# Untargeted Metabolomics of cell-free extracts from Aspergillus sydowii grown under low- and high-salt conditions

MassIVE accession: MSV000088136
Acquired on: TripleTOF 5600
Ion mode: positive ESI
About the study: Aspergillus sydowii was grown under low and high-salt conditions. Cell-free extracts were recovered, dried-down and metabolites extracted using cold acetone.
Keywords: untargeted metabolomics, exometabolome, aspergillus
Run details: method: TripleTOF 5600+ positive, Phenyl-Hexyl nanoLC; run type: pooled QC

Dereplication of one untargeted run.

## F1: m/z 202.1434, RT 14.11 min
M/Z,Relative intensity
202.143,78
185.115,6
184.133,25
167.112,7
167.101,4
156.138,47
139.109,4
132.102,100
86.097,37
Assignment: Likely formula C10H19NO3 ([M+H]+, ion C10H20NO3+). Likely class: Carboxylic acids and derivatives. Confidence 0.83.
Peak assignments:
  86.097 = C5H12N+
  132.102 = C6H14NO2+ (loss of C4H6O)
  156.138 = C9H18NO+ (loss of CH2O2)
  184.133 = C10H18NO2+ (loss of H2O)
  202.143 = C10H20NO3+ (precursor)
Ranked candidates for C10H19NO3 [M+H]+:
  3-methyl-2-(2-methylpropanoylamino)pentanoic acid, CCC(C)C(NC(=O)C(C)C)C(=O)O, p=0.06
  C4:0 N-Acyl Leucine, CCCC(=O)NC(CC(C)C)C(=O)O, p=0.04
  not listed, p=0.90

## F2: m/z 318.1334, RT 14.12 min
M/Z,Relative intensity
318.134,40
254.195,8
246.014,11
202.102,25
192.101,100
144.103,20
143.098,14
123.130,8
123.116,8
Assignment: No annotation.

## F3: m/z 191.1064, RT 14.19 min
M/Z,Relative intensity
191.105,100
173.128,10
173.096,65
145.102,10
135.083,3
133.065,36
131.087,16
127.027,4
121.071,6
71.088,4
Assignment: Likely formula C12H14O2 ([M+H]+, ion C12H15O2+). Confidence 0.93.
Peak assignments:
  131.087 = C10H11+ (loss of C2H4O2)
  133.065 = C9H9O+ (loss of C3H6O)
  145.102 = C11H13+ (loss of CH2O2)
  173.096 = C12H13O+ (loss of H2O)
  191.105 = C12H15O2+ (precursor)
Ranked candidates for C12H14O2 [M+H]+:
  1-phenylhexane-1,5-dione, CC(=O)CCCC(=O)c1ccccc1, p=0.13
  not listed, p=0.87

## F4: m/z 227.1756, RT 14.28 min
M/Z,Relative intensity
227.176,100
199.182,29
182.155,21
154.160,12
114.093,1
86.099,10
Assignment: Composition C12H23N2O2+; not identified further. Likely class: Carboxylic acids and derivatives. May be an in-source fragment. Confidence 1.00.
Peak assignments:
  114.093 = C6H12NO+
  154.160 = C10H20N+ (loss of C2H3NO2)
  182.155 = C11H20NO+ (loss of CH3NO)
  199.182 = C11H23N2O+ (loss of CO)
  227.176 = C12H23N2O2+ (precursor)

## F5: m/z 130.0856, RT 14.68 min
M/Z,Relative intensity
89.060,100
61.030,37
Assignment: Composition C6H12NO2+; not identified further. Confidence 1.00.
Peak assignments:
  89.060 = C4H9O2+ (loss of C2H3N)

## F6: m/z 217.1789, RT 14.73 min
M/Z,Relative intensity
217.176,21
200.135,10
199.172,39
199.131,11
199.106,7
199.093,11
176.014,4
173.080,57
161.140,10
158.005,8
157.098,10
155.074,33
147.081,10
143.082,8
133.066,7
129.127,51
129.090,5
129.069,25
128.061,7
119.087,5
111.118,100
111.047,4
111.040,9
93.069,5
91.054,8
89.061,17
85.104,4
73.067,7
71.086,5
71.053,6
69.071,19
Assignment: Likely formula C12H24O3 ([M+H]+, ion C12H25O3+). Confidence 0.93.
Peak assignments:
  69.071 = C5H9+
  71.086 = C5H11+
  91.054 = C7H7+
  93.069 = C7H9+
  111.118 = C8H15+
  119.087 = C9H11+ (loss of C3H14O3)
  129.090 = C7H13O2+ (loss of C5H12O)
  129.127 = C8H17O+ (loss of C4H8O2)
  199.172 = C12H23O2+ (loss of H2O)
Ranked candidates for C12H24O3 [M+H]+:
  CC(C)C(=O)OCC(C)(C)C(O)C(C)C, p=0.20
  3-hydroxy-2,4,4-trimethylpentyl 2-methylpropanoate, CC(C)C(=O)OCC(C)C(O)C(C)(C)C, p=0.03
  Propanoic acid, 2-methyl-, 2-ethyl-3-hydroxyhexyl ester, CCCC(O)C(CC)COC(=O)C(C)C, p=0.03
  not listed, p=0.74

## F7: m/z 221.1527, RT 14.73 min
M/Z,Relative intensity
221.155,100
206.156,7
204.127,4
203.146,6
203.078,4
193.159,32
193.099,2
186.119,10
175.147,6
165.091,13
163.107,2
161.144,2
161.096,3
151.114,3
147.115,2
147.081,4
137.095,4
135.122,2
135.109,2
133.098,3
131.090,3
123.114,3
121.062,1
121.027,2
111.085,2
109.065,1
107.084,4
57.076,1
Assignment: Composition C14H21O2+; not identified further. Confidence 0.97.
Peak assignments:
  107.084 = C8H11+
  109.065 = C7H9O+
  121.027 = C7H5O2+
  137.095 = C9H13O+ (loss of C5H8O)
  147.081 = C10H11O+ (loss of C4H10O)
  161.096 = C11H13O+ (loss of C3H8O)
  165.091 = C10H13O2+ (loss of C4H8)
  193.159 = C13H21O+ (loss of CO)
  221.155 = C14H21O2+ (precursor)

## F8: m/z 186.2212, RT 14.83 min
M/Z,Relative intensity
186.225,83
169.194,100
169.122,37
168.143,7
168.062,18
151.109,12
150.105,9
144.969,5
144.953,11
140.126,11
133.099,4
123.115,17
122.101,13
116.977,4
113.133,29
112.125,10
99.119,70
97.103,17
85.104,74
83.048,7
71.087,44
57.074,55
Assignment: Composition C12H28N+; not identified further. Confidence 1.00.
Peak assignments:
  71.087 = C5H11+
  97.103 = C7H13+ (loss of C5H15N)
  99.119 = C7H15+ (loss of C5H13N)
  113.133 = C8H17+ (loss of C4H11N)
  169.194 = C12H25+ (loss of NH3)

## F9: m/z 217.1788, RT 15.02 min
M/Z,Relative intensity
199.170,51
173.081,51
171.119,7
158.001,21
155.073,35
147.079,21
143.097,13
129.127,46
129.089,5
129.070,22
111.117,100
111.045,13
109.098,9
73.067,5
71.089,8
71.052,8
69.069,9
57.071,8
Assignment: Likely formula C12H24O3 ([M+H]+, ion C12H25O3+). Confidence 0.93.
Peak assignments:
  57.071 = C4H9+
  69.069 = C5H9+
  111.117 = C8H15+
  129.127 = C8H17O+ (loss of C4H8O2)
  199.170 = C12H23O2+ (loss of H2O)
Ranked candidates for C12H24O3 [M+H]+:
  CC(C)C(=O)OCC(C)(C)C(O)C(C)C, p=0.20
  3-hydroxy-2,4,4-trimethylpentyl 2-methylpropanoate, CC(C)C(=O)OCC(C)C(O)C(C)(C)C, p=0.03
  Propanoic acid, 2-methyl-, 2-ethyl-3-hydroxyhexyl ester, CCCC(O)C(CC)COC(=O)C(C)C, p=0.03
  not listed, p=0.74

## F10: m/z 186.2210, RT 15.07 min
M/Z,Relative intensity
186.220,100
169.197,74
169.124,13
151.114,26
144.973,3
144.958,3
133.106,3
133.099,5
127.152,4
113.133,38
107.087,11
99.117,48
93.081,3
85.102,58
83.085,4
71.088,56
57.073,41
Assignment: Composition C12H28N+; not identified further. Confidence 1.00.
Peak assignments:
  83.085 = C6H11+
  85.102 = C6H13+
  99.117 = C7H15+ (loss of C5H13N)
  113.133 = C8H17+ (loss of C4H11N)
  169.197 = C12H25+ (loss of NH3)
  186.220 = C12H28N+ (precursor)

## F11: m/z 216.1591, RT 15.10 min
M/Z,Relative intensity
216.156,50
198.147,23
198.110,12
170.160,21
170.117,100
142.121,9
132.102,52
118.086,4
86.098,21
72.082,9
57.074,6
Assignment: Likely formula C11H21NO3 ([M+H]+, ion C11H22NO3+). Likely class: Carboxylic acids and derivatives. Confidence 0.99.
Peak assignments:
  72.082 = C4H10N+
  86.098 = C5H12N+
  118.086 = C5H12NO2+ (loss of C6H10O)
  132.102 = C6H14NO2+ (loss of C5H8O)
  170.117 = C9H16NO2+ (loss of C2H6O)

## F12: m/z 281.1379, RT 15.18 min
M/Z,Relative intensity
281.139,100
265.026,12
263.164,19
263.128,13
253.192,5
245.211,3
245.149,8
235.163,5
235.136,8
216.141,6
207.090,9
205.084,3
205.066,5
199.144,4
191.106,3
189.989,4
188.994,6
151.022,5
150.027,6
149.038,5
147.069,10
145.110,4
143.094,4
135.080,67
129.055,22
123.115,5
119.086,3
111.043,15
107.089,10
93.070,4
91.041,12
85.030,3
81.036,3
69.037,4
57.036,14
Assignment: Composition C15H21O5+; not identified further. Confidence 0.96.
Peak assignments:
  85.030 = C4H5O2+
  93.070 = C7H9+
  111.043 = C6H7O2+
  119.086 = C9H11+
  129.055 = C6H9O3+
  135.080 = C9H11O+
  191.106 = C12H15O2+ (loss of C3H6O3)
  263.128 = C15H19O4+ (loss of H2O)
  281.139 = C15H21O5+ (precursor)

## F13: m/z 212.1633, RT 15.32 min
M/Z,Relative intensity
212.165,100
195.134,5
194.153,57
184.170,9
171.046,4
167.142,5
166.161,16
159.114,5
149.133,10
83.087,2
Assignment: Composition C12H22NO2+; not identified further. Confidence 1.00.
Peak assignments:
  83.087 = C6H11+
  149.133 = C11H17+ (loss of CH5NO2)
  166.161 = C11H20N+ (loss of CH2O2)
  184.170 = C11H22NO+ (loss of CO)
  194.153 = C12H20NO+ (loss of H2O)
  212.165 = C12H22NO2+ (precursor)
Ranked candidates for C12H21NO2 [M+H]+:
  azacyclotridecane-2,13-dione, O=C1CCCCCCCCCCC(=O)N1, p=0.45
  3-heptylpiperidine-2,6-dione, CCCCCCCC1CCC(=O)NC1=O, p=0.04
  not listed, p=0.51

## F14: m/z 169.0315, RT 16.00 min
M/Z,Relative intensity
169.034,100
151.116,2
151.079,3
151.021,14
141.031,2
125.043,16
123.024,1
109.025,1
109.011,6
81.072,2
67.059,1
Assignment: Likely formula C8H8O2S ([M+H]+, ion C8H9O2S+). Confidence 0.95.
Peak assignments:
  81.072 = C6H9+ (loss of C2O2S)
  109.011 = C6H5S+ (loss of C2H4O2)
  125.043 = C7H9S+ (loss of CO2)
  151.021 = C8H7OS+ (loss of H2O)
  169.034 = C8H9O2S+ (precursor)
Ranked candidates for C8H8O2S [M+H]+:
  4-methylsulfanylbenzoic acid, CSc1ccc(C(=O)O)cc1, p=0.10
  5,6-dihydro-4H-cyclopenta[b]thiophene-2-carboxylic acid, O=C(O)c1cc2c(s1)CCC2, p=0.05
  not listed, p=0.85

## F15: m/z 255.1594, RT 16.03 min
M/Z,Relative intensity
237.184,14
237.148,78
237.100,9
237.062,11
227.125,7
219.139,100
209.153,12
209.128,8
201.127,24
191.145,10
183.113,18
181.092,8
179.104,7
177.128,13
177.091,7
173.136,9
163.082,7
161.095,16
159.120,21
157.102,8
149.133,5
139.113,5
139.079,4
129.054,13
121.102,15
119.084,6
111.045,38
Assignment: Likely formula C14H22O4 ([M+H]+, ion C14H23O4+). Confidence 0.84.
Peak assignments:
  111.045 = C6H7O2+
  121.102 = C9H13+
  129.054 = C6H9O3+
  139.113 = C9H15O+
  149.133 = C11H17+
  157.102 = C12H13+ (loss of C2H10O4)
  161.095 = C11H13O+ (loss of C3H10O3)
  177.091 = C11H13O2+ (loss of C3H10O2)
  177.128 = C12H17O+ (loss of C2H6O3)
  191.145 = C13H19O+ (loss of CH2O2 + H2O)
  201.127 = C14H17O+ (loss of 3 H2O)
  209.153 = C13H21O2+ (loss of CH2O2)
  219.139 = C14H19O2+ (loss of 2 H2O)
  237.148 = C14H21O3+ (loss of H2O)

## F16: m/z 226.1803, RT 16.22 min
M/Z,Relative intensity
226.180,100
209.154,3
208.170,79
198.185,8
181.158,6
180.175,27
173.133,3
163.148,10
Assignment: Composition C13H24NO2+; not identified further. Confidence 1.00.
Peak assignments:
  163.148 = C12H19+ (loss of CH5NO2)
  173.133 = C13H17+ (loss of 2 H2O + NH3)
  180.175 = C12H22N+ (loss of CH2O2)
  181.158 = C12H21O+ (loss of CH3NO)
  198.185 = C12H24NO+ (loss of CO)
  208.170 = C13H22NO+ (loss of H2O)
  209.154 = C13H21O2+ (loss of NH3)
  226.180 = C13H24NO2+ (precursor)

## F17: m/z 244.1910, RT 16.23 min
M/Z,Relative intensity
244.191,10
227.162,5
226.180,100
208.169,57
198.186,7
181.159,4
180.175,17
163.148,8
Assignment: Composition C13H26NO3+; not identified further. Confidence 1.00.
Peak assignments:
  163.148 = C12H19+ (loss of CH7NO3)
  180.175 = C12H22N+ (loss of CH2O2 + H2O)
  181.159 = C12H21O+ (loss of CH5NO2)
  198.186 = C12H24NO+ (loss of CH2O2)
  208.169 = C13H22NO+ (loss of 2 H2O)
  226.180 = C13H24NO2+ (loss of H2O)
  227.162 = C13H23O3+ (loss of NH3)
  244.191 = C13H26NO3+ (precursor)

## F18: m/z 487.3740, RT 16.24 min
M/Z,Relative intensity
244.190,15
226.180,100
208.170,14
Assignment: Composition C26H51N2O6+; not identified further. Confidence 0.97.
Peak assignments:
  208.170 = C13H22NO+
  226.180 = C13H24NO2+
  244.190 = C13H26NO3+
